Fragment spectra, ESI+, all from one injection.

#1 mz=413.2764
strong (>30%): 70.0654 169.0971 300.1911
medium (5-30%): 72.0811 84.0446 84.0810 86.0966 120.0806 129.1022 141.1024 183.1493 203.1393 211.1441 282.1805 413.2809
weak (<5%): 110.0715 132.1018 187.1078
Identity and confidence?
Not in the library, but it fragments like diprotin A (CCC(C)C(N)C(=O)N1CCCC1C(=O)NC(C(=O)O)C(C)CC) offset by +71.0371 = +C3H5NO. That gives C20H36N4O5 ([M+H]+). Treat the relationship as a lead only. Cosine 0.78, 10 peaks. Retention 2.9 min.
Annotated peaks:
70.0654 C4H8N+
72.0811 C4H10N+
84.0446 C4H6NO+
84.0810 C5H10N+
86.0966 C5H12N+
129.1022 C6H13N2O+
132.1018 C6H14NO2+
141.1024 C7H13N2O+
169.0971 C8H13N2O2+
183.1493 C10H19N2O+
187.1078 C8H15N2O3+
203.1393 C9H19N2O3+
211.1441 C11H19N2O2+
282.1805 C14H24N3O3+
300.1911 C14H26N3O4+
413.2809 C20H37N4O5+ precursor

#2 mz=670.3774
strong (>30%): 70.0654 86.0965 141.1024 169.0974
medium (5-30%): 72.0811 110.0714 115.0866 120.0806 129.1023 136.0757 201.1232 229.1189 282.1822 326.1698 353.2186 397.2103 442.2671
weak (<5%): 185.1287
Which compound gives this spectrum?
Likely formula C30H51N7O10 ([M+H]+, ion C30H52N7O10+). Estimated probability 0.95. Retention 3.0 min.
Annotated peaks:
70.0654 C4H8N+
72.0811 C4H10N+
86.0965 C5H12N+
110.0714 C5H8N3+
115.0866 C5H11N2O+
120.0806 C8H10N+
129.1023 C6H13N2O+
136.0757 C8H10NO+
141.1024 C7H13N2O+
169.0974 C8H13N2O2+
185.1287 C9H17N2O2+
201.1232 C9H17N2O3+
282.1822 C14H24N3O3+
397.2103 C20H31NO7+•
442.2671 C20H36N5O6+

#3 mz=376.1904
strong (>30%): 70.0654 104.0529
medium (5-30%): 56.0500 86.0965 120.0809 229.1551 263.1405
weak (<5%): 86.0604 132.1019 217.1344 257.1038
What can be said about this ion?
Likely formula C16H29N3O5S ([M+H]+, ion C16H30N3O5S+). Class: Carboxylic acids and derivatives. Estimated probability 0.95. Retention 3.1 min.
Annotated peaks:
56.0500 C3H6N+
70.0654 C4H8N+
86.0965 C5H12N+
104.0529 C4H10NS+
120.0809 C8H10N+
132.1019 C6H14NO2+
217.1344 C13H17N2O+
229.1551 C11H21N2O3+

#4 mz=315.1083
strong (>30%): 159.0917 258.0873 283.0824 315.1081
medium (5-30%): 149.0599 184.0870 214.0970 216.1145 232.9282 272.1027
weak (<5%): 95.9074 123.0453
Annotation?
Likely formula C15H14N4O4 ([M+H]+, ion C15H15N4O4+). Class: Pteridines and derivatives. Estimated probability 0.95. Retention 3.1 min.
Annotated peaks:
149.0599 C9H9O2+
159.0917 C10H11N2+
184.0870 C11H10N3+
214.0970 C12H12N3O+
258.0873 C13H12N3O3+ (loss of C2H3NO)
272.1027 C14H14N3O3+ (loss of HNCO)
283.0824 C14H11N4O3+ (loss of CH4O)
315.1081 C15H15N4O4+ precursor

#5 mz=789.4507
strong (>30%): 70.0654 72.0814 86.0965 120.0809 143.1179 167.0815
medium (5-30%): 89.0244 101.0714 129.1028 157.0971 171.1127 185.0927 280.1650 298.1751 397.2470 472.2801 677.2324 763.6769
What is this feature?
Likely formula C38H60N8O10 ([M+H]+, ion C38H61N8O10+). Class: Polypeptides. Estimated probability 0.93. Retention 3.5 min.
Annotated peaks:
70.0654 C4H8N+
72.0814 C4H10N+
86.0965 C5H12N+
101.0714 C4H9N2O+
120.0809 C8H10N+
129.1028 C6H13N2O+
143.1179 C7H15N2O+
157.0971 C7H13N2O2+
167.0815 C8H11N2O2+
171.1127 C8H15N2O2+
185.0927 C8H13N2O3+
280.1650 C14H22N3O3+
298.1751 C12H22N6O3+•
397.2470 C20H29N8O+
472.2801 C26H38N3O5+

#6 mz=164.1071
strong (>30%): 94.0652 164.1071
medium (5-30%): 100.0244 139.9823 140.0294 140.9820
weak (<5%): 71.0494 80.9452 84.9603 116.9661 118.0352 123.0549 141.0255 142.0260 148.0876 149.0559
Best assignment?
Likely formula C10H13NO ([M+H]+, ion C10H14NO+). Estimated probability 0.96. Retention 3.6 min.
Possible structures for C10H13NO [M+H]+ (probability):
N-phenylbutanamide, CCCC(=O)Nc1ccccc1, p=0.43
2-methyl-N-phenylpropanamide, CC(C)C(=O)Nc1ccccc1, p=0.03
something else, p=0.54
Annotated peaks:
71.0494 C4H7O+ (loss of C6H7N)
94.0652 C6H8N+ (loss of C4H6O)
164.1071 C10H14NO+ precursor

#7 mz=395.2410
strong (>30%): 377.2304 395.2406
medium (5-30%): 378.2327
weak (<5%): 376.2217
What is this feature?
Composition C20H36NaO6+; not identified further. Estimated probability 0.94. Retention 4.0 min.
Annotated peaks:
377.2304 C20H34NaO5+ (loss of H2O)
395.2406 C20H36NaO6+ precursor

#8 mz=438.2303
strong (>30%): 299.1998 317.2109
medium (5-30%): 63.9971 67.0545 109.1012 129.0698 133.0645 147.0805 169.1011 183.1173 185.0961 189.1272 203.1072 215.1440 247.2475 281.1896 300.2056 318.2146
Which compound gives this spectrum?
Composition C23H36NO5S+; not identified further. Estimated probability 0.94. Retention 4.3 min.
Annotated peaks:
67.0545 C5H7+
109.1012 C8H13+
129.0698 C10H9+
133.0645 C9H9O+
147.0805 C10H11O+
169.1011 C13H13+
183.1173 C14H15+
185.0961 C13H13O+
189.1272 C13H17O+
203.1072 C13H15O2+
215.1440 C15H19O+
281.1896 C20H25O+
299.1998 C20H27O2+
317.2109 C20H29O3+

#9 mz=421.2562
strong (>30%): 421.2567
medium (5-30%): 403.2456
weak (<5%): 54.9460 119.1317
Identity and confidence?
Composition C22H38NaO6+; not identified further. Estimated probability 0.92. Retention 4.3 min.
Annotated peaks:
403.2456 C22H36NaO5+ (loss of H2O)
421.2567 C22H38NaO6+ precursor

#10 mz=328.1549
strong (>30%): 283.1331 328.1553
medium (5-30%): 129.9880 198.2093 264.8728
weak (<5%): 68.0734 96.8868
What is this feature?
Likely formula C14H27NO4S ([M+Na]+, ion C14H27NNaO4S+). Class: Carboxylic acids and derivatives. This ion alone may not settle the call. Estimated probability 0.93. Retention 4.3 min.
Annotated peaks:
283.1331 C13H24NaO3S+ (loss of CH3NO)
328.1553 C14H27NNaO4S+ precursor

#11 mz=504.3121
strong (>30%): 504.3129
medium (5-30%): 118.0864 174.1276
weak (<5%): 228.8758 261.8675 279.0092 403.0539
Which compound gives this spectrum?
Likely formula C27H47NO4S ([M+Na]+, ion C27H47NNaO4S+). Class: Steroids and steroid derivatives. This ion alone may not settle the call. Estimated probability 0.91. Retention 5.1 min.
Annotated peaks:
118.0864 C5H12NO2+
174.1276 C12H16N+
504.3129 C27H47NNaO4S+ precursor
